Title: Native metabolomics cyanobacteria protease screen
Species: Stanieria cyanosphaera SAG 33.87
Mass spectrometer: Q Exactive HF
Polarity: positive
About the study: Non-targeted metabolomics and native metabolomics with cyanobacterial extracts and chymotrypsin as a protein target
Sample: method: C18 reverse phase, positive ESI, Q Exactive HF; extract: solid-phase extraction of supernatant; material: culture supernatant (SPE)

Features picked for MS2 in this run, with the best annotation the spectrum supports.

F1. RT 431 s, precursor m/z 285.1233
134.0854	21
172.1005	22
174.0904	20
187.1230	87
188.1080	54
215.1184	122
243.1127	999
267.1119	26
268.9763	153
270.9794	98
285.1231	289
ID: Likely formula C16H16N2O3 ([M+H]+, ion C16H17N2O3+). Estimated probability 0.88.
Fragment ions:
  187.1230 C12H15N2+ (loss of C4H2O3)
  188.1080 C12H14NO+ (loss of C4H3NO2)
  215.1184 C13H15N2O+ (loss of C3H2O2)
  243.1127 C14H15N2O2+ (loss of C2H2O)
  285.1231 precursor

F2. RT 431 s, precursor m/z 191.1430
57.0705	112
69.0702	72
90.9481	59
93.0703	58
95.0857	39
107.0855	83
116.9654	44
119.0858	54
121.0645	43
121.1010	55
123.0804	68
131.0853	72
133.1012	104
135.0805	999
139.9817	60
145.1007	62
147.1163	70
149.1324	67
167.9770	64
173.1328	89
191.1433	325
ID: Ion formula C13H19O+; adduct and structure open. Estimated probability 1.00.
Ranked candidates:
  4-(2,6,6-trimethylcyclohex-2-en-1-ylidene)but-3-en-2-one, CC(=O)C=C=C1C(C)=CCCC1(C)C as [M+H]+ (0.13)
  hydroxy-beta-ionone, CC(=O)C=CC1=C(C)CC(O)CC1(C)C as [M+H-H2O]+ (0.06)
  not listed (0.81)
Fragment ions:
  57.0705 C4H9+
  69.0702 C5H9+
  93.0703 C7H9+ (loss of C6H10O)
  107.0855 C8H11+ (loss of C5H8O)
  119.0858 C9H11+ (loss of C4H8O)
  121.0645 C8H9O+ (loss of C5H10)
  121.1010 C9H13+ (loss of C4H6O)
  123.0804 C8H11O+ (loss of C5H8)
  131.0853 C10H11+ (loss of C3H8O)
  133.1012 C10H13+ (loss of C3H6O)
  135.0805 C9H11O+ (loss of C4H8)
  145.1007 C11H13+ (loss of C2H6O)
  147.1163 C11H15+ (loss of C2H4O)
  149.1324 C11H17+ (loss of C2H2O)
  173.1328 C13H17+ (loss of H2O)
  191.1433 precursor

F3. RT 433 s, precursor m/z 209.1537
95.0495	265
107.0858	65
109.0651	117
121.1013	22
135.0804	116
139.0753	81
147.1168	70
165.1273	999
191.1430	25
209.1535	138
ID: Ion formula C13H21O2+; adduct and structure open. Estimated probability 0.99.
Fragment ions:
  95.0495 C6H7O+
  107.0858 C8H11+
  109.0651 C7H9O+
  135.0804 C9H11O+ (loss of C4H10O)
  139.0753 C8H11O2+ (loss of C5H10)
  147.1168 C11H15+ (loss of C2H6O2)
  165.1273 C11H17O+ (loss of C2H4O)
  209.1535 precursor

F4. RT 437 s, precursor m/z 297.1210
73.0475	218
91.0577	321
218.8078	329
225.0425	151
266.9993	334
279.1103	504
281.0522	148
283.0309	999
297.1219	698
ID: Not annotated.

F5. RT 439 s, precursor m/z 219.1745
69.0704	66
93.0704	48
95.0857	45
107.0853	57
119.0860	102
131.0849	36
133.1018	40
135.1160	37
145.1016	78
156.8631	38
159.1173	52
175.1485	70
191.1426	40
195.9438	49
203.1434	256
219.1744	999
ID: Ion formula C15H23O+; adduct and structure open. Estimated probability 1.00.
Ranked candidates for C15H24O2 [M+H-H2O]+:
  Geranyl tiglate, CC=C(C)C(=O)OCC=C(C)CCC=C(C)C (0.20)
  3,5-Di-tert-butyl-4-hydroxybenzyl alcohol, CC(C)(C)c1cc(CO)cc(C(C)(C)C)c1O (0.03)
  not listed (0.77)
Fragment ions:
  69.0704 C5H9+
  93.0704 C7H9+
  95.0857 C7H11+
  107.0853 C8H11+
  119.0860 C9H11+
  131.0849 C10H11+ (loss of C5H12O)
  133.1018 C10H13+ (loss of C5H10O)
  145.1016 C11H13+ (loss of C4H10O)
  159.1173 C12H15+ (loss of C3H8O)
  175.1485 C13H19+ (loss of C2H4O)
  191.1426 C13H19O+ (loss of C2H4)
  203.1434 C14H19O+ (loss of CH4)
  219.1744 precursor

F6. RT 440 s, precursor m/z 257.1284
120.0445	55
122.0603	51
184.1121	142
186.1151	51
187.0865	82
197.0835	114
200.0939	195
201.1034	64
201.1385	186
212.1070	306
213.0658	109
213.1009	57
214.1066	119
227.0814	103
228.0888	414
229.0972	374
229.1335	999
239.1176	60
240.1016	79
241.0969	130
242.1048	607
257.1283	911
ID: Ion formula C15H17N2O2+; adduct and structure open. Estimated probability 1.00.
Fragment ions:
  120.0445 C7H6NO+
  122.0603 C7H8NO+
  184.1121 C13H14N+ (loss of C2H3NO2)
  187.0865 C11H11N2O+ (loss of C4H6O)
  197.0835 C13H11NO+•
  201.1034 C12H13N2O+ (loss of C3H4O)
  201.1385 C13H17N2+ (loss of C2O2)
  212.1070 C14H14NO+ (loss of CH3NO)
  213.0658 C12H9N2O2+ (loss of C3H8)
  227.0814 C13H11N2O2+ (loss of C2H6)
  229.0972 C13H13N2O2+ (loss of C2H4)
  229.1335 C14H17N2O+ (loss of CO)
  239.1176 C15H15N2O+ (loss of H2O)
  240.1016 C15H14NO2+ (loss of NH3)
  241.0969 C14H13N2O2+ (loss of CH4)
  242.1048 C14H14N2O2+•
  257.1283 precursor

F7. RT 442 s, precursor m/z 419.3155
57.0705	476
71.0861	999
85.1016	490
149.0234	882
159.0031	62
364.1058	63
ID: C26H43O4+ fits the precursor and fragments; [M+H]+ of C26H42O4. Structure not assigned.
Fragment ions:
  57.0705 C4H9+
  71.0861 C5H11+
  85.1016 C6H13+
  149.0234 C8H5O3+

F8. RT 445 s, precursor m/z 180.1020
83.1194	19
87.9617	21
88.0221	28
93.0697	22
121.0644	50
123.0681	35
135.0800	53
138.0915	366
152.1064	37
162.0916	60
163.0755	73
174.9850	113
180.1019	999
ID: Likely formula C10H13NO2 ([M+H]+, ion C10H14NO2+). Estimated probability 0.94.
Ranked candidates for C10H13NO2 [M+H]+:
  phenacetin, CCOc1ccc(NC(C)=O)cc1 (0.25)
  N-(4-methoxy-2-methylphenyl)acetamide, COc1ccc(NC(C)=O)c(C)c1 (0.10)
  not listed (0.65)
Fragment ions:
  93.0697 C7H9+ (loss of C3H5NO2)
  121.0644 C8H9O+ (loss of C2H5NO)
  135.0800 C9H11O+ (loss of CH3NO)
  138.0915 C8H12NO+ (loss of C2H2O)
  152.1064 C9H14NO+ (loss of CO)
  162.0916 C10H12NO+ (loss of H2O)
  163.0755 C10H11O2+ (loss of NH3)
  180.1019 precursor

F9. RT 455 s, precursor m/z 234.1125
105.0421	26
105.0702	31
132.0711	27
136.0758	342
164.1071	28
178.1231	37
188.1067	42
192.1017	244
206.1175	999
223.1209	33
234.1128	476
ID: Ion formula C13H16NO3+; adduct and structure open. Estimated probability 0.99.
Fragment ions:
  136.0758 C8H10NO+ (loss of C5H6O2)
  188.1067 C12H14NO+ (loss of CH2O2)
  192.1017 C11H14NO2+ (loss of C2H2O)
  206.1175 C12H16NO2+ (loss of CO)
  234.1128 precursor

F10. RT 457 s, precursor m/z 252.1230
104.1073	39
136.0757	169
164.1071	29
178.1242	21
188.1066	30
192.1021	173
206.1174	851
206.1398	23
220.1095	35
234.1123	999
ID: Likely formula C13H17NO4 ([M+H]+, ion C13H18NO4+). Estimated probability 0.93.
Fragment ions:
  136.0757 C8H10NO+
  192.1021 C11H14NO2+ (loss of C2H4O2)
  206.1174 C12H16NO2+ (loss of CH2O2)
  234.1123 C13H16NO3+ (loss of H2O)

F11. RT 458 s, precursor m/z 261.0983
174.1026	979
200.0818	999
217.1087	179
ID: Likely formula C12H12N4O3 ([M+H]+, ion C12H13N4O3+). Estimated probability 0.78.
Fragment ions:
  174.1026 C10H12N3+ (loss of C2HNO3)
  200.0818 C11H10N3O+ (loss of CH3NO2)
  217.1087 C11H13N4O+ (loss of CO2)

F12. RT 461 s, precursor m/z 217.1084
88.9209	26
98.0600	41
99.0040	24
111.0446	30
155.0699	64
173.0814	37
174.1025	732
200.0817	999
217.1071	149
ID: Ion formula C11H13N4O+; adduct and structure open. Estimated probability 1.00.
Fragment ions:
  98.0600 C5H8NO+
  174.1025 C10H12N3+ (loss of HNCO)
  200.0817 C11H10N3O+ (loss of NH3)
  217.1071 precursor

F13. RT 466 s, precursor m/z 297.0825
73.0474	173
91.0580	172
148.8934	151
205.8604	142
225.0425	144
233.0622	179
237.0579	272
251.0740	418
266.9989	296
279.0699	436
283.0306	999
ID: No annotation.

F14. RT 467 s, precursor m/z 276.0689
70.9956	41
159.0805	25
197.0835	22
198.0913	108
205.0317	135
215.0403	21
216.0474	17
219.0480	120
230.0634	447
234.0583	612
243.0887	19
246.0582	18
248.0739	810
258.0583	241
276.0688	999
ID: Ion formula C14H14NO3S+; adduct and structure open. Estimated probability 0.99.
Fragment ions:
  70.9956 C3H3S+
  198.0913 C13H12NO+ (loss of CH2O2S)
  205.0317 C11H9O2S+ (loss of C3H5NO)
  219.0480 C12H11O2S+ (loss of C2H3NO)
  230.0634 C13H12NOS+ (loss of CH2O2)
  234.0583 C12H12NO2S+ (loss of C2H2O)
  248.0739 C13H14NO2S+ (loss of CO)
  258.0583 C14H12NO2S+ (loss of H2O)
  276.0688 precursor

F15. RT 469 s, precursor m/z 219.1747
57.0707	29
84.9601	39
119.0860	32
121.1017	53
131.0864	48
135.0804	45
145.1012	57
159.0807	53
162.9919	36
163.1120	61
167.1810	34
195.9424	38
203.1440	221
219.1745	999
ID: Ion formula C15H23O+; adduct and structure open. Estimated probability 0.91.
Fragment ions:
  57.0707 C4H9+
  119.0860 C9H11+
  121.1017 C9H13+ (loss of C6H10O)
  131.0864 C10H11+ (loss of C5H12O)
  135.0804 C9H11O+ (loss of C6H12)
  145.1012 C11H13+ (loss of C4H10O)
  163.1120 C11H15O+ (loss of C4H8)
  203.1440 C14H19O+ (loss of CH4)
  219.1745 precursor

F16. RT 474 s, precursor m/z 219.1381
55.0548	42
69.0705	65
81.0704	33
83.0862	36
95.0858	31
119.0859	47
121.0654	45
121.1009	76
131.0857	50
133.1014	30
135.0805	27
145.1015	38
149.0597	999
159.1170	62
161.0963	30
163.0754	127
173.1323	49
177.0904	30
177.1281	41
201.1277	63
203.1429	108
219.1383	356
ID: Ion formula C14H19O2+; adduct and structure open. Estimated probability 1.00.
Fragment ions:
  55.0548 C4H7+
  69.0705 C5H9+
  119.0859 C9H11+
  121.0654 C8H9O+ (loss of C6H10O)
  121.1009 C9H13+ (loss of C5H6O2)
  131.0857 C10H11+ (loss of C4H8O2)
  149.0597 C9H9O2+ (loss of C5H10)
  159.1170 C12H15+ (loss of C2H4O2)
  163.0754 C10H11O2+ (loss of C4H8)
  173.1323 C13H17+ (loss of CH2O2)
  177.1281 C12H17O+ (loss of C2H2O)
  201.1277 C14H17O+ (loss of H2O)
  219.1383 precursor

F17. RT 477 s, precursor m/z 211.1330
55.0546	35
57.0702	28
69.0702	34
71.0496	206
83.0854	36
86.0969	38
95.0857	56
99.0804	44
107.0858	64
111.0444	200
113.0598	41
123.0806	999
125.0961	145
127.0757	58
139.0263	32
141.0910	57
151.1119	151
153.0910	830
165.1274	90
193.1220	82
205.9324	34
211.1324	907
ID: Ion formula C12H19O3+; adduct and structure open. Estimated probability 1.00.
Fragment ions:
  71.0496 C4H7O+
  95.0857 C7H11+
  99.0804 C6H11O+
  107.0858 C8H11+
  111.0444 C6H7O2+
  113.0598 C6H9O2+ (loss of C6H10O)
  123.0806 C8H11O+ (loss of C4H8O2)
  125.0961 C8H13O+ (loss of C4H6O2)
  127.0757 C7H11O2+ (loss of C5H8O)
  141.0910 C8H13O2+ (loss of C4H6O)
  151.1119 C10H15O+ (loss of C2H4O2)
  153.0910 C9H13O2+ (loss of C3H6O)
  165.1274 C11H17O+ (loss of CH2O2)
  193.1220 C12H17O2+ (loss of H2O)
  211.1324 precursor

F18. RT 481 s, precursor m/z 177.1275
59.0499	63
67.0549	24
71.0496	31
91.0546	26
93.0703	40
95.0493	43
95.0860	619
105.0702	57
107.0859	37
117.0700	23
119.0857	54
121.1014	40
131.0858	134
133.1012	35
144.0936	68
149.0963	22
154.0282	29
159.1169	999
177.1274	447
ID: Ion formula C12H17O+; adduct and structure open. Estimated probability 1.00.
Fragment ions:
  59.0499 C3H7O+
  93.0703 C7H9+ (loss of C5H8O)
  95.0493 C6H7O+ (loss of C6H10)
  95.0860 C7H11+ (loss of C5H6O)
  105.0702 C8H9+ (loss of C4H8O)
  119.0857 C9H11+ (loss of C3H6O)
  131.0858 C10H11+ (loss of C2H6O)
  159.1169 C12H15+ (loss of H2O)
  177.1274 precursor

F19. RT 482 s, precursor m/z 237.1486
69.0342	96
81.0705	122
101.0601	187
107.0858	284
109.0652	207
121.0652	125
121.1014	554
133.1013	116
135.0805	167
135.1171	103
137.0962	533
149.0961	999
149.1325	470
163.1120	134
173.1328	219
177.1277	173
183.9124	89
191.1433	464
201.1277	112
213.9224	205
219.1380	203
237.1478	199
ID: Ion formula C14H21O3+; adduct and structure open. Estimated probability 1.00.
Fragment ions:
  69.0342 C4H5O+
  81.0705 C6H9+
  101.0601 C5H9O2+
  107.0858 C8H11+
  109.0652 C7H9O+
  121.0652 C8H9O+
  121.1014 C9H13+
  133.1013 C10H13+
  135.0805 C9H11O+
  135.1171 C10H15+
  137.0962 C9H13O+
  149.0961 C10H13O+ (loss of C4H8O2)
  149.1325 C11H17+ (loss of C3H4O3)
  163.1120 C11H15O+ (loss of C3H6O2)
  173.1328 C13H17+ (loss of CH2O2 + H2O)
  177.1277 C12H17O+ (loss of C2H4O2)
  191.1433 C13H19O+ (loss of CH2O2)
  201.1277 C14H17O+ (loss of 2 H2O)
  219.1380 C14H19O2+ (loss of H2O)
  237.1478 precursor

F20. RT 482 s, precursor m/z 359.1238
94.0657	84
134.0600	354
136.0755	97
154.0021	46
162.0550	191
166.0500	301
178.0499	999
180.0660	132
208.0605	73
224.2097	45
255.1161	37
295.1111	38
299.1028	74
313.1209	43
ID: Likely formula C18H18N2O6 ([M+H]+, ion C18H19N2O6+). Estimated probability 0.73.
Fragment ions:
  94.0657 C6H8N+
  134.0600 C8H8NO+
  136.0755 C8H10NO+
  162.0550 C9H8NO2+
  166.0500 C8H8NO3+
  178.0499 C9H8NO3+
  180.0660 C9H10NO3+
  208.0605 C10H10NO4+
  299.1028 C16H15N2O4+ (loss of C2H4O2)

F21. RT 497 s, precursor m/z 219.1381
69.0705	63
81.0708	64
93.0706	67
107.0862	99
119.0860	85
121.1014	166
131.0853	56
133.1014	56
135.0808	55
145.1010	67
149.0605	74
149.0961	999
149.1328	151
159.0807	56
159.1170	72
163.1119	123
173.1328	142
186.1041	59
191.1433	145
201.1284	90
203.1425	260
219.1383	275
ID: Ion formula C14H19O2+; adduct and structure open. Estimated probability 0.99.
Fragment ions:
  69.0705 C5H9+
  81.0708 C6H9+
  93.0706 C7H9+
  107.0862 C8H11+
  119.0860 C9H11+
  121.1014 C9H13+ (loss of C5H6O2)
  131.0853 C10H11+ (loss of C4H8O2)
  133.1014 C10H13+ (loss of C4H6O2)
  135.0808 C9H11O+ (loss of C5H8O)
  145.1010 C11H13+ (loss of C3H6O2)
  149.0605 C9H9O2+ (loss of C5H10)
  149.0961 C10H13O+ (loss of C4H6O)
  149.1328 C11H17+ (loss of C3H2O2)
  159.0807 C11H11O+ (loss of C3H8O)
  159.1170 C12H15+ (loss of C2H4O2)
  163.1119 C11H15O+ (loss of C3H4O)
  173.1328 C13H17+ (loss of CH2O2)
  191.1433 C13H19O+ (loss of CO)
  201.1284 C14H17O+ (loss of H2O)
  219.1383 precursor

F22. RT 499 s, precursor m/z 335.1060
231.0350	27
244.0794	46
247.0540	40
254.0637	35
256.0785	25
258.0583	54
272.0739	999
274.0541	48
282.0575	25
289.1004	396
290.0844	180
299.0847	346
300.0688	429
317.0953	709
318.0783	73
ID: Likely formula C16H18N2O4S ([M+H]+, ion C16H19N2O4S+). Estimated probability 0.71.
Fragment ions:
  244.0794 C14H14NOS+ (loss of C2H5NO3)
  247.0540 C12H11N2O2S+ (loss of C4H8O2)
  258.0583 C14H12NO2S+ (loss of C2H7NO2)
  272.0739 C15H14NO2S+ (loss of CH5NO2)
  274.0541 C14H12NO3S+ (loss of C2H7NO)
  289.1004 C15H17N2O2S+ (loss of CH2O2)
  290.0844 C15H16NO3S+ (loss of CH3NO)
  299.0847 C16H15N2O2S+ (loss of 2 H2O)
  300.0688 C16H14NO3S+ (loss of H2O + NH3)
  317.0953 C16H17N2O3S+ (loss of H2O)

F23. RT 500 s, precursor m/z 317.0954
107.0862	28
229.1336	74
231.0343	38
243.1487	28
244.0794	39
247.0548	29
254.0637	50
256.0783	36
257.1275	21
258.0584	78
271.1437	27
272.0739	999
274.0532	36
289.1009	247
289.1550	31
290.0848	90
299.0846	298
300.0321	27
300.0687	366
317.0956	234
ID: Best ion formula, uncertain: C16H17N2O3S+. Another ion of the same compound would help confirm this. Estimated probability 0.75. May be an in-source fragment of F22.
Fragment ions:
  229.1336 C14H17N2O+ (loss of C2O2S)
  254.0637 C15H12NOS+ (loss of CH5NO2)
  258.0584 C14H12NO2S+ (loss of C2H5NO)
  272.0739 C15H14NO2S+ (loss of CH3NO)
  289.1009 C15H17N2O2S+ (loss of CO)
  290.0848 C15H16NO3S+ (loss of HCN)
  300.0687 C16H14NO3S+ (loss of NH3)
  317.0956 precursor

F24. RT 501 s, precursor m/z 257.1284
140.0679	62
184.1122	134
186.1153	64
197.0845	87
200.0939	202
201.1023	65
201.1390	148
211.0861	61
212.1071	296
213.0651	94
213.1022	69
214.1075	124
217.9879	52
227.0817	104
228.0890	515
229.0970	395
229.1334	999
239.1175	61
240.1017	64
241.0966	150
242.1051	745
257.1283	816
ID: Ion formula C15H17N2O2+; adduct and structure open. May be an in-source fragment. Estimated probability 1.00.
Fragment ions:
  184.1122 C13H14N+ (loss of C2H3NO2)
  201.1023 C12H13N2O+ (loss of C3H4O)
  201.1390 C13H17N2+ (loss of C2O2)
  212.1071 C14H14NO+ (loss of CH3NO)
  213.1022 C13H13N2O+ (loss of C2H4O)
  227.0817 C13H11N2O2+ (loss of C2H6)
  228.0890 C13H12N2O2+•
  229.0970 C13H13N2O2+ (loss of C2H4)
  229.1334 C14H17N2O+ (loss of CO)
  240.1017 C15H14NO2+ (loss of NH3)
  242.1051 C14H14N2O2+•
  257.1283 precursor

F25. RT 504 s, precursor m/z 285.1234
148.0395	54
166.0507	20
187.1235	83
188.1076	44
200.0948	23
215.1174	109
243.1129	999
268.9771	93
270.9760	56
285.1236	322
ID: Likely formula C16H16N2O3 ([M+H]+, ion C16H17N2O3+). Estimated probability 0.88.
Fragment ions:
  148.0395 C8H6NO2+
  187.1235 C12H15N2+ (loss of C4H2O3)
  188.1076 C12H14NO+ (loss of C4H3NO2)
  243.1129 C14H15N2O2+ (loss of C2H2O)
  285.1236 precursor
